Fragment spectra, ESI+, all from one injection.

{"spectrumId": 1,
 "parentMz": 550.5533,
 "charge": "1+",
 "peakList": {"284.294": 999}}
Ion formula C36H72NO2+; adduct and structure open. Estimated probability 1.00. Observed at 66.2 min.
Fragment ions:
- 284.294 C18H38NO+

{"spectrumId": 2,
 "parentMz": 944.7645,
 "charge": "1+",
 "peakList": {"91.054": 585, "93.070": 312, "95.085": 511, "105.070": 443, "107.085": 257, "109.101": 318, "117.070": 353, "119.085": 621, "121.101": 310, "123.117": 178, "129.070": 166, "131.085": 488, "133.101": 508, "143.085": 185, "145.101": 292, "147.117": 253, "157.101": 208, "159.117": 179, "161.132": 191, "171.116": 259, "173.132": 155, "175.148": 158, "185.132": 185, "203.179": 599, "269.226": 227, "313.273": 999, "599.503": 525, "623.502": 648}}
Level 3: TG 58:10 | C61H98O6 | [M+NH4]+. Observed at 69.3 min.
Fragment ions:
- 91.054 C7H7+
- 93.070 C7H9+
- 95.085 C7H11+
- 105.070 C8H9+
- 107.085 C8H11+
- 109.101 C8H13+
- 117.070 C9H9+
- 119.085 C9H11+
- 121.101 C9H13+
- 123.117 C9H15+
- 129.070 C10H9+
- 131.085 C10H11+
- 133.101 C10H13+
- 143.085 C11H11+
- 145.101 C11H13+
- 147.117 C11H15+
- 157.101 C12H13+
- 159.117 C12H15+
- 161.132 C12H17+
- 171.116 C13H15+
- 173.132 C13H17+
- 175.148 C13H19+
- 185.132 C14H17+
- 203.179 C15H23+
- 269.226 C20H29+
- 313.273 C19H37O3+
- 599.503 C39H67O4+
- 623.502 C41H67O4+

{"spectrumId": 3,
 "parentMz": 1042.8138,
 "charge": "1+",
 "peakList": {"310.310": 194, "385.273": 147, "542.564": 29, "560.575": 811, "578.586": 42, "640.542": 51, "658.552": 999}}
Unknown. Observed at 66.5 min.

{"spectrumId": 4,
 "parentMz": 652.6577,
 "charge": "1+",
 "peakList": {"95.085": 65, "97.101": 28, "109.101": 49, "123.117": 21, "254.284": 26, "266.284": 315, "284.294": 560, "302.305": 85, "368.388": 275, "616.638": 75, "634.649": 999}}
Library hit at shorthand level: Cer 42:0;O2 | C42H85NO3 | [M+H]+. Compound class: ceramide. Observed at 63.9 min.
Fragment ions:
- 95.085 C7H11+
- 97.101 C7H13+
- 109.101 C8H13+
- 123.117 C9H15+
- 254.284 C17H36N+
- 266.284 C18H36N+
- 284.294 C18H38NO+
- 302.305 C18H40NO2+
- 368.388 C24H50NO+
- 616.638 C42H82NO+ loss of 2 H2O
- 634.649 C42H84NO2+ loss of H2O

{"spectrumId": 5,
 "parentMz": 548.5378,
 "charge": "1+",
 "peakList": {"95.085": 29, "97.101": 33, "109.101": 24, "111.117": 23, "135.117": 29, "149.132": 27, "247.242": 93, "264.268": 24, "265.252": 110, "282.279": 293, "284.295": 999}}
Ion formula C36H70NO2+; adduct and structure open. Class: Fatty Acyls. Estimated probability 1.00. Observed at 64.5 min.
Fragment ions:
- 247.242 C18H31+
- 265.252 C18H33O+
- 282.279 C18H36NO+
- 284.295 C18H38NO+

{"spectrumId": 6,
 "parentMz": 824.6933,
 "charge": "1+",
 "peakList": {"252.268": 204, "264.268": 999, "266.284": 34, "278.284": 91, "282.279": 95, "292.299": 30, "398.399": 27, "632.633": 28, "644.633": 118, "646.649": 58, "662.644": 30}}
Level 3: HexCer 18:1;O2/25:1 | C49H93NO8 | [M+H]+. Double-bond positions are not determined. Observed at 63.7 min.
Fragment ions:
- 252.268 C17H34N+
- 264.268 C18H34N+
- 278.284 C19H36N+
- 282.279 C18H36NO+
- 644.633 C43H82NO2+
- 646.649 C43H84NO2+

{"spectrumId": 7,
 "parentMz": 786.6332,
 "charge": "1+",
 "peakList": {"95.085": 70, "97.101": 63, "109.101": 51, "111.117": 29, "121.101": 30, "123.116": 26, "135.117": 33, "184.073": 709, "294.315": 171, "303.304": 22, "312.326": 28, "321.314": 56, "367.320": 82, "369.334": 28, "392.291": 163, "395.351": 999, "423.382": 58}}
Ion formula C45H89NO7P+; adduct and structure open. Class: Glycerophospholipids. Estimated probability 1.00. Observed at 64.2 min.
Fragment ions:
- 95.085 C7H11+
- 97.101 C7H13+
- 109.101 C8H13+
- 184.073 C5H15NO4P+
- 294.315 C20H40N+
- 321.314 C22H41O+
- 367.320 C23H43O3+
- 392.291 C20H43NO4P+
- 395.351 C25H47O3+
- 423.382 C27H51O3+

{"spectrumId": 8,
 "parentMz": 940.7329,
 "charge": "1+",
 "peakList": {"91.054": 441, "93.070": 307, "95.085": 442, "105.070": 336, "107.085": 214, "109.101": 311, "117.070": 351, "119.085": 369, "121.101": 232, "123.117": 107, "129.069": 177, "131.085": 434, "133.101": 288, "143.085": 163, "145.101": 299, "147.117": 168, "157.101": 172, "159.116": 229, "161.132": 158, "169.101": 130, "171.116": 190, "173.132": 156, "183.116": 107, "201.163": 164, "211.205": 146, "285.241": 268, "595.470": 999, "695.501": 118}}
[M+NH4]+ of TG 58:12, C61H94O6 (rule-based lipid annotation). Observed at 68.0 min.
Fragment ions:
- 91.054 C7H7+
- 93.070 C7H9+
- 95.085 C7H11+
- 105.070 C8H9+
- 107.085 C8H11+
- 109.101 C8H13+
- 117.070 C9H9+
- 119.085 C9H11+
- 121.101 C9H13+
- 123.117 C9H15+
- 129.069 C10H9+
- 131.085 C10H11+
- 133.101 C10H13+
- 143.085 C11H11+
- 145.101 C11H13+
- 147.117 C11H15+
- 157.101 C12H13+
- 159.116 C12H15+
- 161.132 C12H17+
- 169.101 C13H13+
- 171.116 C13H15+
- 173.132 C13H17+
- 183.116 C14H15+
- 201.163 C15H21+
- 211.205 C14H27O+
- 285.241 C17H33O3+
- 595.470 C39H63O4+
- 695.501 C47H67O4+

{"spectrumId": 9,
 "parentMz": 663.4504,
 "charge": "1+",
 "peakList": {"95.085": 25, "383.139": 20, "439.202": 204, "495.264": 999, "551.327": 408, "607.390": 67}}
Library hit: Tris(2,4-di-tert-butylphenyl)phosphate; C42H63O4P; [M+H]+; CC(C)(C)c1ccc(OP(=O)(Oc2ccc(C(C)(C)C)cc2C(C)(C)C)Oc2ccc(C(C)(C)C)cc2C(C)(C)C)c(C(C)(C)C)c1. Class: Organic acids and derivatives > Organic phosphoric acids and derivatives. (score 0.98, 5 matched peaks). Observed at 66.3 min.
Fragment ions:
- 383.139 C22H24O4P+
- 439.202 C26H32O4P+
- 495.264 C30H40O4P+
- 551.327 C34H48O4P+
- 607.390 C38H56O4P+ loss of C4H8

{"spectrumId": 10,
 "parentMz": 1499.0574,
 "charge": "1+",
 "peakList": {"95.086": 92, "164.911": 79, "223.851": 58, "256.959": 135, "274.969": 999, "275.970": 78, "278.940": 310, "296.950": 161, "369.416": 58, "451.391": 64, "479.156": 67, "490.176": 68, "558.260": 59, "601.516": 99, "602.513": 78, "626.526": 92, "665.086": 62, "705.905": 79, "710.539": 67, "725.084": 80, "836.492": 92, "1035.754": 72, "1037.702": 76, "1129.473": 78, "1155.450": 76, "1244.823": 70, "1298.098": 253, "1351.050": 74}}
No annotation. Observed at 69.3 min.

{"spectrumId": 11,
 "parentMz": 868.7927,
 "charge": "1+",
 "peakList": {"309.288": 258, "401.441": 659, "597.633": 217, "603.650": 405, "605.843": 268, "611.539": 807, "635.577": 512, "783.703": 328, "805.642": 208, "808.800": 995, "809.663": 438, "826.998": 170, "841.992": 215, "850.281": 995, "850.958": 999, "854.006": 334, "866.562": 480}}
No annotation. Observed at 67.7 min.

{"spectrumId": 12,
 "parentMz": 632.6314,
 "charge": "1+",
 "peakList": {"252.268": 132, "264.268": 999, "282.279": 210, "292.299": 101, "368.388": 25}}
[M+H-H2O]+ of Cer 18:1;O2/24:0, C42H83NO3 (rule-based lipid annotation). Observed at 65.5 min.
Fragment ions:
- 252.268 C17H34N+
- 264.268 C18H34N+
- 282.279 C18H36NO+
- 292.299 C20H38N+

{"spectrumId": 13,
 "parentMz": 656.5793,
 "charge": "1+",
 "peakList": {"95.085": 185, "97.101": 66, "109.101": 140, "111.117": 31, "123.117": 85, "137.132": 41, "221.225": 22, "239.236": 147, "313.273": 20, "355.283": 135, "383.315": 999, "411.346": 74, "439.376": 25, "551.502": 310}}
Ion C39H78NO6+, likely [M+NH4]+ of C39H74O6; structure open. Class: Glycerolipids. Estimated probability 0.99. Observed at 64.8 min.
Fragment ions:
- 95.085 C7H11+
- 97.101 C7H13+
- 109.101 C8H13+
- 123.117 C9H15+
- 137.132 C10H17+
- 239.236 C16H31O+
- 355.283 C21H39O4+
- 383.315 C23H43O4+
- 411.346 C25H47O4+
- 551.502 C35H67O4+

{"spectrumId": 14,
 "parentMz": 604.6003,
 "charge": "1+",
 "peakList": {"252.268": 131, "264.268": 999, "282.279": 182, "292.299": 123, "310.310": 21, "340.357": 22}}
Level 3: Cer 18:1;O2/22:0 | C40H79NO3 | [M+H-H2O]+. Observed at 63.7 min.
Fragment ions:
- 252.268 C17H34N+
- 264.268 C18H34N+
- 282.279 C18H36NO+
- 292.299 C20H38N+

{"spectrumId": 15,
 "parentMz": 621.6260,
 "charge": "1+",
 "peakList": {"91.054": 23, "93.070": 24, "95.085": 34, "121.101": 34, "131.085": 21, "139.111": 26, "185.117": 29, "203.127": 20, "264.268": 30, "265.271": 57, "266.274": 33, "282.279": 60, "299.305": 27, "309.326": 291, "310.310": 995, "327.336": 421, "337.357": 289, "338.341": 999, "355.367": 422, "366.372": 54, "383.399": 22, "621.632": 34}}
Ion C40H81N2O2+, likely [M+H]+ of C40H80N2O2; structure open. Estimated probability 0.99. Observed at 64.8 min.
Structure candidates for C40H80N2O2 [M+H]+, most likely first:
- CCCCCCCCCCCCCCCCCCCC(=O)NCCNC(=O)CCCCCCCCCCCCCCCCC (in silico), p=0.21
- none of these, p=0.79
Fragment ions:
- 282.279 C18H36NO+
- 309.326 C20H41N2+
- 310.310 C20H40NO+
- 327.336 C20H43N2O+
- 337.357 C22H45N2+
- 338.341 C22H44NO+
- 355.367 C22H47N2O+
- 366.372 C24H48NO+
- 621.632 precursor

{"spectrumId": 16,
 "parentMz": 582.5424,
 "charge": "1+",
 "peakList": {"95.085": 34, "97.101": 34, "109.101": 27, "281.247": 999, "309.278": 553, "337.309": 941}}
Ion formula C36H72NO4+; adduct and structure open. Estimated probability 0.99. Observed at 66.0 min.
Fragment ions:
- 281.247 C18H33O2+
- 309.278 C20H37O2+
- 337.309 C22H41O2+

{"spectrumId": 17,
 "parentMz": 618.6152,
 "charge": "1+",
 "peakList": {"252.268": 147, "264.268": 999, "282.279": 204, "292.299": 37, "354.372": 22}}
Lipid: Cer 18:1;O2/23:0 (C41H81NO3, [M+H-H2O]+). Observed at 64.7 min.
Fragment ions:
- 252.268 C17H34N+
- 264.268 C18H34N+
- 282.279 C18H36NO+

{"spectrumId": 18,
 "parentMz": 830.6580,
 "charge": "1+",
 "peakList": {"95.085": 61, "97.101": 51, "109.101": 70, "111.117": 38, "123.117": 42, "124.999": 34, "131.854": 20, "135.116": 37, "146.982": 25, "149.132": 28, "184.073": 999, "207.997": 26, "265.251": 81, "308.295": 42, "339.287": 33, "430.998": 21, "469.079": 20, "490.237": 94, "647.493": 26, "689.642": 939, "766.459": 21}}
Ion formula C47H93NO8P+; adduct and structure open. Class: Glycerophospholipids. Estimated probability 0.97. Observed at 65.2 min.
Fragment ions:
- 95.085 C7H11+
- 97.101 C7H13+
- 109.101 C8H13+
- 123.117 C9H15+
- 184.073 C5H15NO4P+
- 265.251 C18H33O+
- 308.295 C20H38NO+
- 689.642 C45H85O4+

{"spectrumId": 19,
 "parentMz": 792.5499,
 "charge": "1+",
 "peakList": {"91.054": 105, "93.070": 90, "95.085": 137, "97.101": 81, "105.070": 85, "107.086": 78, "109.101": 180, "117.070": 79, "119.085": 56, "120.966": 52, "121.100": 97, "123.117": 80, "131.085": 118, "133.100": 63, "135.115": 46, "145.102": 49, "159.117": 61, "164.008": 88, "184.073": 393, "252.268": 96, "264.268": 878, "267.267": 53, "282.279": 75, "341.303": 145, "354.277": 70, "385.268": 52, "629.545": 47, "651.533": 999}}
Ion formula C45H79NO8P+; adduct and structure open. Class: Glycerophospholipids. Estimated probability 1.00. Observed at 68.5 min.
Fragment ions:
- 91.054 C7H7+
- 93.070 C7H9+
- 95.085 C7H11+
- 97.101 C7H13+
- 105.070 C8H9+
- 107.086 C8H11+
- 109.101 C8H13+
- 117.070 C9H9+
- 119.085 C9H11+
- 121.100 C9H13+
- 123.117 C9H15+
- 131.085 C10H11+
- 133.100 C10H13+
- 159.117 C12H15+
- 184.073 C5H15NO4P+
- 252.268 C17H34N+
- 264.268 C18H34N+
- 267.267 C18H35O+
- 282.279 C18H36NO+
- 341.303 C21H41O3+
- 651.533 C43H71O4+

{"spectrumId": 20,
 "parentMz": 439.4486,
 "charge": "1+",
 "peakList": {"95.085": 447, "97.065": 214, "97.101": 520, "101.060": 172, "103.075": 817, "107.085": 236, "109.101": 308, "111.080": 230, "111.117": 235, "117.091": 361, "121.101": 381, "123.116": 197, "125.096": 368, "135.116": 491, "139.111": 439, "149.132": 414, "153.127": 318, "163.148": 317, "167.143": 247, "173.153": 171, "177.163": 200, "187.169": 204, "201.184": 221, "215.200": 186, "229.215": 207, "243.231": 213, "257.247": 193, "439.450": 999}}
Ion C29H59O2+, likely [M+H]+ of C29H58O2; structure open. Class: Fatty Acyls. Estimated probability 0.95. Observed at 64.8 min.
Structure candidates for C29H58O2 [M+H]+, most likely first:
- Methyl octacosanoate, CCCCCCCCCCCCCCCCCCCCCCCCCCCC(=O)OC, p=0.24
- ethyl heptacosanoate, CCCCCCCCCCCCCCCCCCCCCCCCCCC(=O)OCC, p=0.04
- pentyl tetracosanoate, CCCCCCCCCCCCCCCCCCCCCCCC(=O)OCCCCC, p=0.04
- none of these, p=0.68
Fragment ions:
- 95.085 C7H11+
- 97.065 C6H9O+
- 97.101 C7H13+
- 101.060 C5H9O2+
- 103.075 C5H11O2+
- 107.085 C8H11+
- 109.101 C8H13+
- 111.080 C7H11O+
- 111.117 C8H15+
- 117.091 C6H13O2+
- 121.101 C9H13+
- 123.116 C9H15+
- 125.096 C8H13O+
- 135.116 C10H15+
- 139.111 C9H15O+
- 149.132 C11H17+
- 153.127 C10H17O+
- 163.148 C12H19+
- 167.143 C11H19O+
- 173.153 C10H21O2+
- 177.163 C13H21+
- 187.169 C11H23O2+
- 201.184 C12H25O2+
- 215.200 C13H27O2+
- 229.215 C14H29O2+
- 243.231 C15H31O2+
- 257.247 C16H33O2+
- 439.450 precursor

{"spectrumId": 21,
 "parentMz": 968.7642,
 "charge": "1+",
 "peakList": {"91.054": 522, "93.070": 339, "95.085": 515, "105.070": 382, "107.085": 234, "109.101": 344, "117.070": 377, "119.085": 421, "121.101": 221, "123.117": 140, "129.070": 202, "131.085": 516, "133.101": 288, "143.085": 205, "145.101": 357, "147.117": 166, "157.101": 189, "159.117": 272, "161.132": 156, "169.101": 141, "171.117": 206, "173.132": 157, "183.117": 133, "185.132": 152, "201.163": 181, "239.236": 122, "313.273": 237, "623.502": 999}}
Lipid: TG 60:12 (C63H98O6, [M+NH4]+). Observed at 68.9 min.
Fragment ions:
- 91.054 C7H7+
- 93.070 C7H9+
- 95.085 C7H11+
- 105.070 C8H9+
- 107.085 C8H11+
- 109.101 C8H13+
- 117.070 C9H9+
- 119.085 C9H11+
- 121.101 C9H13+
- 123.117 C9H15+
- 129.070 C10H9+
- 131.085 C10H11+
- 133.101 C10H13+
- 143.085 C11H11+
- 145.101 C11H13+
- 147.117 C11H15+
- 157.101 C12H13+
- 159.117 C12H15+
- 161.132 C12H17+
- 169.101 C13H13+
- 171.117 C13H15+
- 173.132 C13H17+
- 183.117 C14H15+
- 185.132 C14H17+
- 201.163 C15H21+
- 239.236 C16H31O+
- 313.273 C19H37O3+
- 623.502 C41H67O4+

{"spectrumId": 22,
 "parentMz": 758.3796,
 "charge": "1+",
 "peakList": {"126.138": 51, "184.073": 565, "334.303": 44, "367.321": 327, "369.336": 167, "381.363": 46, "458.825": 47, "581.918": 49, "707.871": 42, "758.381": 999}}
Best formula C41H49F2N7O5 as [M+H]+; not identified further. Observed at 64.2 min.
Fragment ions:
- 334.303 C18H38F2N3+
- 758.381 precursor

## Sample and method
Species: Mus musculus
Acquired on: LTQ Orbitrap Velos
Run details: method: LC-MS/MS lipidomics, positive mode, C18 150 mm; material: brain cortex; extract: MPLEx chloroform/methanol, lipid phase; time: 1 days; strain: C57BL/6J; treatment: mock (PBS)
Project: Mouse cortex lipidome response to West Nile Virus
Tags: omics, lipidomics, WNV
Accession: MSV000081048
